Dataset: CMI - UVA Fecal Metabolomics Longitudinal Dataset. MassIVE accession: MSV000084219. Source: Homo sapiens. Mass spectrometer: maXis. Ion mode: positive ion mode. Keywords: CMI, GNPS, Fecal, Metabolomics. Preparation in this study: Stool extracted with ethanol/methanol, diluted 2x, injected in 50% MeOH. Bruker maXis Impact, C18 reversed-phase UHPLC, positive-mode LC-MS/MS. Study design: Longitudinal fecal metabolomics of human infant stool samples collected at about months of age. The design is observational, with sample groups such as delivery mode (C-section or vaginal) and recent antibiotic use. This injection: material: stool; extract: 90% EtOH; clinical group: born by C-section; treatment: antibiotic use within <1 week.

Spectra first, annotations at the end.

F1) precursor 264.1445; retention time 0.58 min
86.097 → 340 "C5H12N+"; 87.030 → 162; 88.038 → 111; 98.097 → 60 "C6H12N+"; 129.056 → 78 "C6H9O3+"; 132.103 → 313 "C6H14NO2+"; 145.072 → 80; 145.107 → 47; 174.969 → 51; 182.117 → 86 "C10H16NO2+ loss of CH6O4"; 182.980 → 67; 196.003 → 66; 200.130 → 583 "C10H18NO3+ loss of CH2O2 + H2O"; 218.031 → 55; 218.141 → 202; 219.059 → 55; 228.123 → 177 "C11H18NO4+ loss of 2 H2O"; 230.137 → 54; 246.135 → 999 "C11H20NO5+ loss of H2O"; 247.087 → 54; 247.138 → 131; 248.138 → 92
F2) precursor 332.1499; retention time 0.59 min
77.040 → 26; 105.032 → 214; 132.107 → 28; 149.009 → 21; 149.061 → 999 "C9H9O2+"; 150.062 → 112; 151.068 → 31
F3) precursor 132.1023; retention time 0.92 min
84.017 → 118; 84.961 → 343; 85.961 → 50; 86.097 → 999 "C5H12N+ loss of CH2O2"; 89.938 → 62; 90.903 → 74; 96.935 → 60; 102.969 → 78; 111.024 → 66; 115.965 → 88; 121.839 → 66; 132.102 → 243 "C6H14NO2+ (precursor)"
F4) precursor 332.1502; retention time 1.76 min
77.038 → 42 "C6H5+ phenyl"; 105.034 → 195 "C7H5O+ benzoyl"; 149.060 → 999 "C9H9O2+"; 150.063 → 104
F5) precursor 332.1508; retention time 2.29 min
77.040 → 28; 100.052 → 21; 105.034 → 293 "C7H5O+ benzoyl"; 118.975 → 22; 121.105 → 21; 149.061 → 999 "C9H9O2+"; 150.044 → 27; 150.064 → 145; 177.165 → 21; 198.992 → 25; 216.031 → 25; 235.096 → 29; 325.867 → 21
F6) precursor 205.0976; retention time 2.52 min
115.057 → 49; 117.055 → 29; 118.065 → 191 "C8H8N+ loss of C3H5NO2"; 132.083 → 66; 142.062 → 24; 143.075 → 45; 144.079 → 66; 146.061 → 177 "C9H8NO+ loss of C2H5NO"; 147.064 → 40; 159.093 → 25 "C10H11N2+ loss of CH2O2"; 170.060 → 35 "C11H8NO+ loss of H2O + NH3"; 188.071 → 999 "C11H10NO2+ loss of NH3"; 189.074 → 124
F7) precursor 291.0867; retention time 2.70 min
115.054 → 23; 119.049 → 46 "C8H7O+"; 123.045 → 502 "C7H7O2+"; 127.037 → 22; 139.039 → 999 "C7H7O3+"; 140.045 → 61; 147.045 → 93 "C9H7O2+"; 161.061 → 31 "C10H9O2+"; 163.040 → 30 "C9H7O3+"; 165.055 → 211 "C9H9O3+"; 166.058 → 33; 169.051 → 26 "C8H9O4+"; 179.072 → 26 "C10H11O3+"; 189.061 → 25; 207.066 → 136 "C11H11O4+ loss of C4H4O2"; 208.076 → 33; 272.188 → 46; 273.074 → 29; 291.089 → 84 "C15H15O6+ (precursor)"
F8) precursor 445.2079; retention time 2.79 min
95.049 → 79 "C6H7O+"; 105.069 → 36 "C8H9+"; 111.044 → 94 "C6H7O2+"; 129.068 → 36; 133.066 → 132 "C9H9O+"; 144.103 → 37; 145.064 → 60 "C10H9O+"; 145.098 → 37; 147.083 → 49; 155.105 → 41; 159.081 → 53 "C11H11O+"; 175.076 → 84 "C11H11O2+"; 189.094 → 46; 193.088 → 77 "C11H13O3+"; 199.114 → 48; 217.122 → 83 "C14H17O2+"; 247.133 → 241 "C15H19O3+"; 257.104 → 37; 265.145 → 999 "C15H21O4+"; 266.149 → 128; 283.171 → 35; 443.198 → 69
F9) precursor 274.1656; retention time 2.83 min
86.060 → 59 "C4H8NO+"; 87.045 → 82 "C4H7O2+"; 112.076 → 115 "C6H10NO+"; 114.055 → 580 "C5H8NO2+"; 115.057 → 51; 142.051 → 448 "C6H8NO3+"; 156.140 → 31; 160.061 → 999 "C6H10NO4+"; 161.066 → 73; 174.078 → 27; 228.160 → 63 "C12H22NO3+ loss of CH2O2"; 274.166 → 382 "C13H24NO5+ (precursor)"
F10) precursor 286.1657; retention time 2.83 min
80.050 → 27; 126.056 → 53 "C6H8NO2+"; 128.071 → 63 "C6H10NO2+"; 142.086 → 54 "C7H12NO2+"; 144.066 → 210 "C6H10NO3+"; 154.050 → 33; 172.061 → 999 "C7H10NO4+"; 173.065 → 104; 240.161 → 100 "C13H22NO3+ loss of CH2O2"; 241.162 → 21; 286.168 → 55 "C14H24NO5+ (precursor)"
F11) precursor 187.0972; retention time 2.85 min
77.036 → 79; 79.054 → 273 "C6H7+"; 81.069 → 154; 84.959 → 56; 93.068 → 64; 95.086 → 312 "C7H11+ loss of C2H4O4"; 105.069 → 120; 122.873 → 47; 123.081 → 999 "C8H11O+ loss of CH2O2 + H2O"; 124.087 → 86; 127.095 → 45; 130.124 → 46; 136.069 → 44; 141.089 → 380; 142.128 → 51; 145.098 → 54; 151.076 → 371 "C9H11O2+ loss of 2 H2O"; 152.081 → 67; 153.096 → 47; 154.059 → 57; 169.088 → 255; 187.097 → 292 "C9H15O4+ (precursor)"
F12) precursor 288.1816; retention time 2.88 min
82.066 → 282 "C5H8N+"; 97.064 → 39; 98.097 → 84 "C6H12N+"; 118.087 → 70 "C5H12NO2+"; 128.071 → 574 "C6H10NO2+"; 144.103 → 40; 146.081 → 86 "C6H12NO3+"; 149.059 → 32; 157.068 → 43; 160.098 → 32; 172.061 → 114 "C7H10NO4+"; 174.077 → 999 "C7H12NO4+"; 175.079 → 54; 176.061 → 31; 181.124 → 32; 189.062 → 31; 242.174 → 253; 244.192 → 38; 272.197 → 34; 277.105 → 32; 286.204 → 35; 288.184 → 84 "C14H26NO5+ (precursor)"
F13) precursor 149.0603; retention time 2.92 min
77.038 → 54 "C6H5+ loss of C3H4O2"; 90.947 → 26; 95.085 → 31; 95.974 → 24; 97.019 → 24; 97.967 → 21; 97.989 → 47; 104.011 → 21; 105.034 → 502 "C7H5O+ loss of C2H4O"; 107.088 → 47; 116.974 → 20; 121.059 → 22; 122.070 → 31; 127.011 → 31; 129.951 → 21; 131.083 → 28; 133.059 → 20; 136.992 → 43; 138.033 → 24; 145.021 → 28; 147.063 → 32; 149.061 → 999 "C9H9O2+ (precursor)"
F14) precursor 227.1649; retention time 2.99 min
85.065 → 120 "C5H9O+"; 93.071 → 88 "C7H9+"; 95.086 → 140 "C7H11+"; 99.044 → 192 "C5H7O2+"; 99.080 → 125 "C6H11O+"; 109.102 → 901 "C8H13+"; 110.105 → 86; 119.086 → 106 "C9H11+"; 121.102 → 128 "C9H13+"; 123.081 → 472 "C8H11O+"; 125.098 → 169; 127.112 → 648 "C8H15O+"; 133.101 → 113 "C10H13+ loss of C3H10O3"; 135.082 → 94; 149.133 → 195 "C11H17+ loss of C2H6O3"; 151.112 → 512 "C10H15O+ loss of C3H8O2"; 167.144 → 121 "C11H19O+ loss of C2H4O2"; 169.124 → 140 "C10H17O2+ loss of C3H6O"; 173.134 → 139 "C13H17+ loss of 3 H2O"; 191.142 → 202; 209.155 → 999 "C13H21O2+ loss of H2O"; 227.164 → 132 "C13H23O3+ (precursor)"
F15) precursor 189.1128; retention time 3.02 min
81.068 → 34; 83.085 → 180 "C6H11+"; 97.102 → 329 "C7H13+ loss of C2H4O4"; 98.104 → 20; 107.085 → 80; 117.073 → 19; 125.096 → 928 "C8H13O+ loss of CH2O2 + H2O"; 126.099 → 44; 135.081 → 39 "C9H11O+ loss of 3 H2O"; 143.108 → 68 "C8H15O2+ loss of CH2O2"; 145.106 → 23; 153.091 → 73 "C9H13O2+ loss of 2 H2O"; 171.102 → 485 "C9H15O3+ loss of H2O"; 172.108 → 52; 189.113 → 999 "C9H17O4+ (precursor)"
F16) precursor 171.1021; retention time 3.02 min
79.054 → 98 "C6H7+ loss of C3H8O3"; 81.070 → 107 "C6H9+ loss of C3H6O3"; 83.050 → 50 "C5H7O+ loss of C4H8O2"; 83.085 → 348 "C6H11+ loss of C3H4O3"; 85.064 → 25; 93.067 → 34; 97.101 → 999 "C7H13+ loss of C2H2O3"; 98.105 → 53; 101.097 → 35; 107.087 → 86 "C8H11+ loss of CH2O2 + H2O"; 109.100 → 23; 111.082 → 45 "C7H11O+ loss of C2H4O2"; 125.096 → 678 "C8H13O+ loss of CH2O2"; 126.097 → 37; 135.081 → 69 "C9H11O+ loss of 2 H2O"; 143.106 → 43 "C8H15O2+ loss of CO"; 153.089 → 27; 155.103 → 22; 160.079 → 21
F17) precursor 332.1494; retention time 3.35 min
81.069 → 50; 105.033 → 196 "C7H5O+"; 111.080 → 58 "C7H11O+"; 126.095 → 46; 143.072 → 33; 147.117 → 31; 149.060 → 999 "C9H9O2+"; 150.064 → 86; 152.053 → 36; 158.160 → 134; 177.069 → 31; 184.059 → 33; 189.132 → 39; 205.096 → 42; 209.101 → 37; 233.076 → 33; 251.119 → 32; 263.134 → 31; 265.072 → 40; 279.195 → 61; 295.232 → 43; 296.200 → 33
F18) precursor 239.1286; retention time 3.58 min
77.038 → 52 "C6H5+"; 105.034 → 785 "C7H5O+"; 106.037 → 75; 163.076 → 999 "C10H11O2+ loss of C3H8O2"; 164.080 → 107
F19) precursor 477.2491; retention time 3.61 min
105.033 → 299 "C7H5O+"; 117.091 → 155 "C6H13O2+"; 123.044 → 34; 163.076 → 999 "C10H11O2+"; 164.080 → 94; 239.128 → 203 "C13H19O4+"; 240.135 → 24
F20) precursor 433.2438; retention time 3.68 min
83.086 → 63 "C6H11+"; 93.068 → 35; 97.102 → 219 "C7H13+"; 107.086 → 61 "C8H11+"; 117.069 → 29; 125.096 → 265 "C8H13O+"; 126.100 → 32; 153.090 → 43 "C9H13O2+"; 171.102 → 126 "C9H15O3+"; 175.113 → 30; 189.113 → 220 "C9H17O4+"; 227.129 → 999 "C12H19O4+"; 228.132 → 93; 229.131 → 31; 235.134 → 112 "C14H19O3+"; 245.139 → 525 "C12H21O5+"; 246.144 → 65; 377.157 → 49; 397.222 → 230 "C21H33O7+ loss of 2 H2O"; 398.227 → 45; 415.233 → 606 "C21H35O8+ loss of H2O"; 416.239 → 106
F21) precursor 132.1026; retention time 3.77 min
78.998 → 70; 86.096 → 999 "C5H12N+ loss of CH2O2"; 87.101 → 72; 88.005 → 107; 90.903 → 92; 105.053 → 72; 105.071 → 70; 115.054 → 32; 115.966 → 70; 132.101 → 177 "C6H14NO2+ (precursor)"
F22) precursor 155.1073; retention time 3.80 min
79.057 → 21; 81.034 → 39; 81.071 → 60; 83.086 → 33; 85.027 → 21; 87.080 → 20; 95.020 → 34; 95.050 → 61 "C6H7O+ loss of C3H8O"; 95.085 → 141 "C7H11+ loss of C2H4O2"; 99.042 → 29; 105.044 → 22; 107.083 → 30; 109.068 → 26; 109.102 → 999 "C8H13+ loss of CH2O2"; 110.108 → 28; 113.075 → 22; 119.083 → 49; 131.974 → 30; 137.097 → 413 "C9H13O+ loss of H2O"; 138.069 → 25; 155.107 → 238 "C9H15O2+ (precursor)"
F23) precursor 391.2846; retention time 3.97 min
93.070 → 118 "C7H9+"; 105.071 → 117 "C8H9+"; 107.083 → 57; 119.084 → 111; 131.085 → 64 "C10H11+"; 133.101 → 100 "C10H13+"; 143.086 → 64 "C11H11+"; 145.101 → 132 "C11H13+"; 161.130 → 48; 185.132 → 68 "C14H17+"; 187.151 → 73; 199.152 → 75; 207.127 → 47; 213.165 → 163 "C16H21+"; 215.179 → 65 "C16H23+"; 245.154 → 71 "C16H21O2+"; 255.212 → 50 "C19H27+"; 337.257 → 60; 355.266 → 999 "C24H35O2+ loss of 2 H2O"; 356.264 → 264; 357.273 → 63; 373.275 → 149 "C24H37O3+ loss of H2O"
F24) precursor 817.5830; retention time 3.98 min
131.086 → 55 "C10H11+"; 145.101 → 78 "C11H13+"; 157.101 → 93 "C12H13+"; 159.117 → 96 "C12H15+"; 161.132 → 38; 171.118 → 40; 173.134 → 55 "C13H17+"; 193.121 → 49; 197.128 → 42; 213.171 → 40; 227.180 → 58 "C17H23+"; 235.176 → 39; 245.153 → 43 "C16H21O2+"; 255.210 → 64 "C19H27+"; 319.244 → 47 "C24H31+"; 337.265 → 83; 355.265 → 999 "C24H35O2+"; 356.267 → 339; 373.276 → 846 "C24H37O3+"; 374.274 → 245; 392.292 → 50; 817.579 → 49 "C48H81O10+ (precursor)"
F25) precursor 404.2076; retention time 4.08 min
85.029 → 47 "C4H5O2+"; 87.046 → 24; 93.070 → 84 "C7H9+"; 105.070 → 999 "C8H9+"; 106.073 → 83; 111.045 → 62 "C6H7O2+"; 119.055 → 23; 121.066 → 586 "C8H9O+"; 122.068 → 29; 129.055 → 139 "C6H9O3+"; 137.057 → 28; 143.086 → 27; 147.066 → 78 "C6H11O4+"; 163.075 → 29; 226.066 → 30; 267.123 → 84 "C14H19O5+"; 387.185 → 74

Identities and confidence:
F1 (264.1445): Likely formula C11H21NO6 ([M+H]+, ion C11H22NO6+).
Possible structures for C11H21NO6 [M+H]+ (probability): CC(C)CC(NCC(=O)C(O)C(O)CO)C(=O)O, p=19%; CC(C)CC(NCC1(O)OCC(O)C1O)C(=O)O (in silico), p=11%; CCC(C)C(NCC(=O)C(O)C(O)CO)C(=O)O, p=4%; something else, p=66%
F2 (332.1499): The ion is C18H22NO5+. Another ion of the same compound would help confirm this. (p = 0.94)
F3 (132.1023): Likely formula C6H13NO2 ([M+H]+, ion C6H14NO2+). (p = 0.99).
Possible structures for C6H13NO2 [M+H]+ (probability): Isoleucine, CCC(C)C(N)C(=O)O, p=20%; Leucine, CC(C)CC(N)C(=O)O, p=5%; something else, p=75%
F4 (332.1502): [M+NH4]+ of C18H18O5: Diethylene glycol dibenzoate, O=C(OCCOCCOC(=O)c1ccccc1)c1ccccc1. Likely class: Benzene and substituted derivatives.
Possible structures for C18H18O5 [M+NH4]+ (probability): Diethylene glycol dibenzoate, O=C(OCCOCCOC(=O)c1ccccc1)c1ccccc1, p=96%; something else, p=4%
F5 (332.1508): [M+NH4]+ of C18H18O5: Diethylene glycol dibenzoate, O=C(OCCOCCOC(=O)c1ccccc1)c1ccccc1.
Possible structures for C18H18O5 [M+NH4]+ (probability): Diethylene glycol dibenzoate, O=C(OCCOCCOC(=O)c1ccccc1)c1ccccc1, p=95%; something else, p=5%
F6 (205.0976): Putatively Tryptophan (C11H12N2O2, [M+H]+): NC(Cc1c[nH]c2ccccc12)C(=O)O Ambiguous: O=C(O)CNCc1c[nH]c2ccccc12 fits too.
F7 (291.0867): [M+H]+, C15H14O6, Oc1cc(O)c2c(c1)OC(c1ccc(O)c(O)c1)C(O)C2, epicatechin [level 2] The spectrum does not separate it from 3`,4,4`,5,7-Pentahydroxyflavan (Oc1cc(O)c2c(c1)OC(c1ccc(O)c(O)c1)CC2O).
F8 (445.2079): Level 3: C21H32O10 | [M+H]+ | CC(C=CC1(O)C2(C)COC1(C)CC(OC1OC(CO)C(O)C(O)C1O)C2)=CC(=O)O or isomer
F9 (274.1656): Likely formula C13H23NO5 ([M+H]+, ion C13H24NO5+). Likely class: Carboxylic acids and derivatives.
Possible structures for C13H23NO5 [M+H]+ (probability): CCCCCC(=O)CC(NCCCC(=O)O)C(=O)O (in silico), p=21%; something else, p=79%
F10 (286.1657): Likely formula C14H23NO5 ([M+H]+, ion C14H24NO5+).
F11 (187.0972): Likely formula C9H14O4 ([M+H]+, ion C9H15O4+). (p = 0.93).
Possible structures for C9H14O4 [M+H]+ (probability): 3-(7-oxooxepan-2-yl)propanoic acid, O=C(O)CCC1CCCCC(=O)O1, p=6%; something else, p=94%
F12 (288.1816): Likely formula C14H25NO5 ([M+H]+, ion C14H26NO5+). Likely class: Carboxylic acids and derivatives. (p = 0.95)
F13 (149.0603): Likely formula C9H8O2 ([M+H]+, ion C9H9O2+).
Possible structures for C9H8O2 [M+H]+ (probability): Cinnamic acid, O=C(O)C=Cc1ccccc1, p=19%; Vinyl benzoate, C=COC(=O)c1ccccc1, p=19%; something else, p=62%
F14 (227.1649): The ion is C13H23O3+. May be an in-source fragment. (p = 1.00)
F15 (189.1128): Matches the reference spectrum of Azelaic acid. Formula C9H16O4, ion [M+H]+, structure C(CCCC(=O)O)CCCC(=O)O.
F16 (171.1021): The ion is C9H15O3+.
F17 (332.1494): The ion is C18H22NO5+.
F18 (239.1286): Likely formula C13H18O4 ([M+H]+, ion C13H19O4+). (p = 1.00).
Possible structures for C13H18O4 [M+H]+ (probability): 1-(2-hydroxypropoxy)propan-2-yl benzoate, CC(O)COCC(C)OC(=O)c1ccccc1, p=30%; 3-(3-hydroxypropoxy)propyl benzoate, O=C(OCCCOCCCO)c1ccccc1, p=12%; 2-(2-hydroxypropoxy)propyl benzoate, CC(O)COC(C)COC(=O)c1ccccc1, p=6%; 1-(1-hydroxypropan-2-yloxy)propan-2-yl benzoate, CC(CO)OCC(C)OC(=O)c1ccccc1, p=6%; 2-(1-hydroxypropan-2-yloxy)propyl benzoate, CC(CO)OC(C)COC(=O)c1ccccc1, p=3%; something else, p=43%
F19 (477.2491): The ion is C26H37O8+.
Possible structures for C13H18O4 [2M+H]+ (probability): 1-(2-hydroxypropoxy)propan-2-yl benzoate, CC(O)COCC(C)OC(=O)c1ccccc1, p=30%; 3-(3-hydroxypropoxy)propyl benzoate, O=C(OCCCOCCCO)c1ccccc1, p=12%; 1-(1-hydroxypropan-2-yloxy)propan-2-yl benzoate, CC(CO)OCC(C)OC(=O)c1ccccc1, p=8%; 2-(2-hydroxypropoxy)propyl benzoate, CC(O)COC(C)COC(=O)c1ccccc1, p=7%; something else, p=43%
F20 (433.2438): Tentative composition C21H37O9+.
F21 (132.1026): Likely formula C6H13NO2 ([M+H]+, ion C6H14NO2+).
Possible structures for C6H13NO2 [M+H]+ (probability): Leucine, CC(C)CC(N)C(=O)O, p=13%; Isoleucine, CCC(C)C(N)C(=O)O, p=6%; Norleucine, CCCCC(N)C(=O)O, p=4%; something else, p=77%
F22 (155.1073): Likely formula C9H14O2 ([M+H]+, ion C9H15O2+). (p = 0.96).
Possible structures for C9H14O2 [M+H]+ (probability): 2-nonen-4-olide, CCCCCC1C=CC(=O)O1, p=43%; 2-butan-2-yl-2,3-dihydropyran-6-one, CCC(C)C1CC=CC(=O)O1, p=5%; 2-butyl-3-methyl-2H-furan-5-one, CCCCC1OC(=O)C=C1C, p=3%; something else, p=49%
F23 (391.2846): The ion is C24H39O4+. Likely class: Steroids and steroid derivatives.
F24 (817.5830): The ion is C48H81O10+.
Possible structures for C24H40O5 [2M+H]+ (probability): cholic acid, CC(CCC(=O)O)C1CCC2C3C(O)CC4CC(O)CCC4(C)C3CC(O)C12C, p=30%; something else, p=70%
F25 (404.2076): Likely formula C22H26O6 ([M+NH4]+, ion C22H30NO6+). (p = 0.93).
Possible structures for C22H26O6 [M+NH4]+ (probability): Cc1ccc(C2OC3COC(c4ccc(C)cc4)OC3C(C(O)CO)O2)cc1, p=47%; Cc1ccc(C2OCC(C(O)C(O)C3COC(c4ccc(C)cc4)O3)O2)cc1, p=9%; Cc1ccccc1C1OC2COC(c3ccccc3C)OC2C(C(O)CO)O1, p=4%; Cc1ccc(C2OCC(C3OC(c4ccc(C)cc4)OC3C(O)CO)O2)cc1, p=3%; something else, p=37%
